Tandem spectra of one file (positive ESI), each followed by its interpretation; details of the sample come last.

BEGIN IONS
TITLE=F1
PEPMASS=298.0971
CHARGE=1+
61.0111 6 C2H5S+
70.0654 12
72.0810 8
84.0808 8
86.0965 18
110.0715 4
116.0707 5
129.1024 6
136.0621 100 C5H6N5+ loss of C6H10O3S
137.0655 4
END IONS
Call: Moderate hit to 5'-methylthioadenosine, c12ncnc(N)c1ncn2C1OC(CSC)C(O)C1O; C11H15N5O3S as [M+H]+. The formula is firmer than the structure. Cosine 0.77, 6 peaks. tR 1.1 min.

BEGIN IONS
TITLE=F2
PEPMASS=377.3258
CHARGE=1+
85.0649 7 C5H9O+
89.0597 100
90.9767 40
107.0705 12 C4H11O3+
133.0862 52
151.0965 21 C6H15O4+
158.9639 10
184.8895 39
195.1231 68 C8H19O5+ loss of C13H26
242.8469 8
END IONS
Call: C21H45O5+; most likely C21H44O5 as [M+H]+. No structure assigned. Class: Organooxygen compounds. (p = 0.96). tR 6.3 min.
Possible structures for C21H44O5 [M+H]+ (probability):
  2-[2-[2-(2-tridecoxyethoxy)ethoxy]ethoxy]ethanol, CCCCCCCCCCCCCOCCOCCOCCOCCO 0.46
  2-[2-[2-[2-(11-methyldodecoxy)ethoxy]ethoxy]ethoxy]ethanol, CC(C)CCCCCCCCCCOCCOCCOCCOCCO 0.03
  none of these 0.51

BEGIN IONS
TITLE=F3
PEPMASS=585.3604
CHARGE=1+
70.0654 53 C4H8N+
72.0810 17 C4H10N+
86.0965 100 C5H12N+
120.0811 14 C8H10N+
129.1026 10 C6H13N2O+
169.1339 10 C9H17N2O+
197.1289 25 C10H17N2O2+
254.1503 17 C12H20N3O3+
323.1719 24 C15H23N4O4+
341.1808 19
END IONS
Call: C27H49N6O8+; most likely C27H48N6O8 as [M+H]+. No structure assigned. (p = 0.87). tR 3.0 min.

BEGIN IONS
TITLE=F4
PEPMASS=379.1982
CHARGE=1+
70.0654 42 C4H8N+
72.0810 59 C4H10N+
84.0809 21 C5H10N+
86.0965 74 C5H12N+
120.0809 100 C8H10N+
129.1024 79 C6H13N2O+
166.0864 41 C9H12NO2+
177.1024 16 C10H13N2O+
187.1080 35 C8H15N2O3+ loss of C10H12N2O2
223.1077 37 C11H15N2O3+ loss of C7H12N2O2
END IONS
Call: C18H27N4O5+; most likely C18H26N4O5 as [M+H]+. No structure assigned. Class: Polypeptides. (p = 0.98). tR 2.5 min.
Possible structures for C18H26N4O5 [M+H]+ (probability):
  CC(C)C(NC(=O)CN)C(=O)NCC(=O)NC(Cc1ccccc1)C(=O)O (in silico) 0.21
  none of these 0.79

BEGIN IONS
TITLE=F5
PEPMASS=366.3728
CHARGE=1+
57.0703 6 C4H9+
141.9575 6
178.1082 6
209.9026 6
211.1036 6
284.2945 97 C18H38NO+ loss of C6H10
285.2980 22
366.3728 100 precursor
END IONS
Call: Ion formula C24H48NO+; adduct and structure open. (p = 0.96). tR 7.9 min.
Possible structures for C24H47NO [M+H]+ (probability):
  N-cyclohexyloctadecanamide, CCCCCCCCCCCCCCCCCC(=O)NC1CCCCC1 0.20
  N-cyclohexyl-7-ethyl-2-pentylundecanamide, CCCCCC(CCCCC(CC)CCCC)C(=O)NC1CCCCC1 0.04
  none of these 0.76

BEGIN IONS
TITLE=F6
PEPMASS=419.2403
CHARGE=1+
70.0654 100 C4H8N+
72.0810 77 C4H10N+
84.0809 35 C5H10N+
86.0965 51 C5H12N+
120.0809 27 C8H10N+
129.1023 42 C6H13N2O+
272.1714 24 C11H22N5O3+ loss of C9H9NO
287.1498 20 C15H19N4O2+ loss of C5H12N2O2
322.1878 22 C15H24N5O3+ loss of C5H7NO
419.2401 61 precursor
END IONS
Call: C20H31N6O4+; most likely C20H30N6O4 as [M+H]+. No structure assigned. (p = 0.91). tR 1.0 min.
Possible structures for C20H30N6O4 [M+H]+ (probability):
  Pro-Arg-Phe, NC(N)=NCCCC(NC(=O)C1CCCN1)C(=O)NC(Cc1ccccc1)C(=O)O 0.19
  none of these 0.81

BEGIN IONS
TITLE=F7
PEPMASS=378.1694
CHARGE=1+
70.0654 34 C4H8N+
72.0810 100 C4H10N+
84.0809 31 C5H10N+
86.0964 42 C5H12N+
120.0809 36 C8H10N+
129.1024 29 C6H13N2O+
136.0759 17 C8H10NO+
201.1236 34 C9H17N2O3+ loss of C6H11NO3S
219.1493 19 C13H19N2O+ loss of C2H9NO5S
229.1183 26 C10H17N2O4+ loss of C5H11NO2S
END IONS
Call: C15H28N3O6S+; most likely C15H27N3O6S as [M+H]+. No structure assigned. (p = 0.98). tR 1.3 min.
Possible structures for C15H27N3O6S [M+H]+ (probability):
  Val-Glu-Met, CSCCC(NC(=O)C(CCC(=O)O)NC(=O)C(N)C(C)C)C(=O)O 0.50
  none of these 0.50

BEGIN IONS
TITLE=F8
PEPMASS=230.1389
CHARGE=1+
71.0494 11 C4H7O+ loss of C7H13NO3
72.0810 19 C4H10N+ loss of C7H10O4
86.0965 62 C5H12N+ loss of C6H8O4
99.0441 100 C5H7O2+ loss of C6H13NO2
100.0474 5
132.1022 26 C6H14NO2+ loss of C5H6O2
184.1334 4 C10H18NO2+ loss of CH2O2
END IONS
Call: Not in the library, but it fragments like C4:0 N-Acyl Leucine (CCCC(=O)NC(CC(C)C)C(=O)O) offset by +27.9949 = +CO. 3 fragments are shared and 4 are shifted. Likely C11H19NO4, observed as [M+H]+. The scaffold is a hypothesis. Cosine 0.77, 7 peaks. tR 2.7 min.

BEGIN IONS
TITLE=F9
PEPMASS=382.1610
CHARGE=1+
70.0653 72 C4H8N+
72.0810 47 C4H10N+
84.0809 49 C5H10N+
86.0965 79 C5H12N+
110.0715 40 C5H8N3+
120.0810 100 C8H10N+
129.1024 42 C6H13N2O+
166.0864 55 C9H12NO2+
189.0873 84 C7H13N2O4+ loss of C10H11NO3
217.0818 54 C8H13N2O5+ loss of C9H11NO2
END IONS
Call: C17H24N3O7+; most likely C17H23N3O7 as [M+H]+. No structure assigned. (p = 0.96). tR 1.5 min.
Possible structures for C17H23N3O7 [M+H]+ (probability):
  Asp-Thr-Phe, CC(O)C(NC(=O)C(N)CC(=O)O)C(=O)NC(Cc1ccccc1)C(=O)O 0.09
  Ser-Glu-Phe, NC(CO)C(=O)NC(CCC(=O)O)C(=O)NC(Cc1ccccc1)C(=O)O 0.07
  Glu-Ser-Phe, NC(CCC(=O)O)C(=O)NC(CO)C(=O)NC(Cc1ccccc1)C(=O)O 0.04
  none of these 0.80

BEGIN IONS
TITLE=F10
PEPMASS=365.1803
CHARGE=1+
70.0654 37 C4H8N+
72.0810 38 C4H10N+
84.0808 33 C5H10N+
86.0965 63 C5H12N+
89.0710 59 C3H9N2O+
120.0810 100 C8H10N+
129.1025 33 C6H13N2O+
183.0767 43 C8H11N2O3+ loss of C9H14N2O2
200.1032 35 C8H14N3O3+ loss of C9H11NO2
249.1233 32 C13H17N2O3+ loss of C4H8N2O2
END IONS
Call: C17H25N4O5+; most likely C17H24N4O5 as [M+H]+. No structure assigned. (p = 0.90). tR 1.4 min.
Possible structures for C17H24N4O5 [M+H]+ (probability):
  Ala-Gln-Phe, CC(N)C(=O)NC(CCC(N)=O)C(=O)NC(Cc1ccccc1)C(=O)O 0.49
  none of these 0.51

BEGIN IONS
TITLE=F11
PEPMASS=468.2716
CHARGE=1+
57.0703 13 C4H9+
69.0701 5 C5H9+
71.0858 8 C5H11+
81.0700 10 C6H9+
85.1012 9 C6H13+
95.0855 11 C7H11+
109.1014 5 C8H13+
123.1172 6 C9H15+
327.2527 100 C19H35O4+ loss of C2H8NO4P
328.2563 15
END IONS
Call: Ion formula C21H43NO8P+; adduct and structure open. (p = 1.00). tR 5.1 min.

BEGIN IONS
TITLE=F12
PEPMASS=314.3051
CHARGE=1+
57.0704 7 C4H9+
60.0448 14 C2H6NO+
81.0700 7 C6H9+
95.0855 9 C7H11+
268.2999 11 C18H38N+ loss of CH2O2
284.2946 39 C18H38NO+ loss of CH2O
285.2982 9
296.2948 29 C19H38NO+ loss of H2O
297.2983 8
314.3052 100 precursor
END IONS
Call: Ion formula C19H40NO2+; adduct and structure open. (p = 1.00). tR 5.2 min.
Possible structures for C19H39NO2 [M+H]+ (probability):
  2-amino-1-hydroxynonadecan-3-one, CCCCCCCCCCCCCCCCC(=O)C(N)CO 0.10
  none of these 0.90

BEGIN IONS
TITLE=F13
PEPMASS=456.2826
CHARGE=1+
70.0655 36 C4H8N+
72.0811 20 C4H10N+
84.0809 6 C5H10N+
86.0965 100 C5H12N+
116.0708 13 C5H10NO2+
127.0867 6 C6H11N2O+
129.1025 7 C6H13N2O+
136.0761 11 C8H10NO+
155.0816 15 C7H11N2O2+
229.1547 9 C11H21N2O3+
END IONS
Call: Ion formula C21H38N5O6+; adduct and structure open. (p = 0.99). tR 2.7 min.

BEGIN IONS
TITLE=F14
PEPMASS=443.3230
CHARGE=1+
70.0654 10 C4H8N+
72.0810 31 C4H10N+
86.0965 100 C5H12N+
136.0760 8 C8H10NO+
171.1493 9 C9H19N2O+
185.1650 13 C10H21N2O+
199.1444 10 C10H19N2O2+
213.1597 10 C11H21N2O2+
231.1702 7 C11H23N2O3+
245.1857 10 C12H25N2O3+ loss of C10H18N2O2
END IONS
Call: C22H43N4O5+; most likely C22H42N4O5 as [M+H]+. No structure assigned. Class: Polypeptides. (p = 0.99). tR 2.9 min.

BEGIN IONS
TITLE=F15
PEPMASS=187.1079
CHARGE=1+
55.0547 4 C4H7+ loss of C4H8N2O3
70.0654 78 C4H8N+ loss of C4H7NO3
71.0687 4
72.0810 100 C4H10N+ loss of C4H5NO3
84.0444 8 C4H6NO+ loss of C4H9NO2
84.0808 9 C5H10N+ loss of C3H5NO3
86.0964 4
116.0707 77 C5H10NO2+ loss of C3H5NO
117.0740 5
187.1079 19 precursor
END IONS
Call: Ion formula C8H15N2O3+; adduct and structure open. (p = 1.00). tR 0.3 min.

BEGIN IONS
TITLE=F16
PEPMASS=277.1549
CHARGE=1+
70.0654 12 C4H8N+
72.0810 8 C4H10N+
86.0965 50 C5H12N+ loss of C10H9NO3
107.0492 23 C7H7O+ loss of C8H14N2O2
120.0809 100 C8H10N+ loss of C7H11NO3
136.0760 79 C8H10NO+ loss of C7H11NO2
137.0792 9
171.1128 13 C8H15N2O2+ loss of C7H6O
249.1594 13 C14H21N2O2+ loss of CO
277.1545 29 precursor
END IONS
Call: Ion formula C15H21N2O3+; adduct and structure open. (p = 1.00). tR 2.4 min.

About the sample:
Sample origin: Prevotella buccae
MS platform: Q Exactive
Preparation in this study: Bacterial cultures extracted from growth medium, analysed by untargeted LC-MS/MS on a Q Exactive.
Material: bacterial culture
Strain: G000184945 | Segatella buccae A021
Time: 72 h
Treatment: no bile acids (control)
Dataset: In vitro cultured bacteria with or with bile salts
Tags: Bile acids, Mono-culture
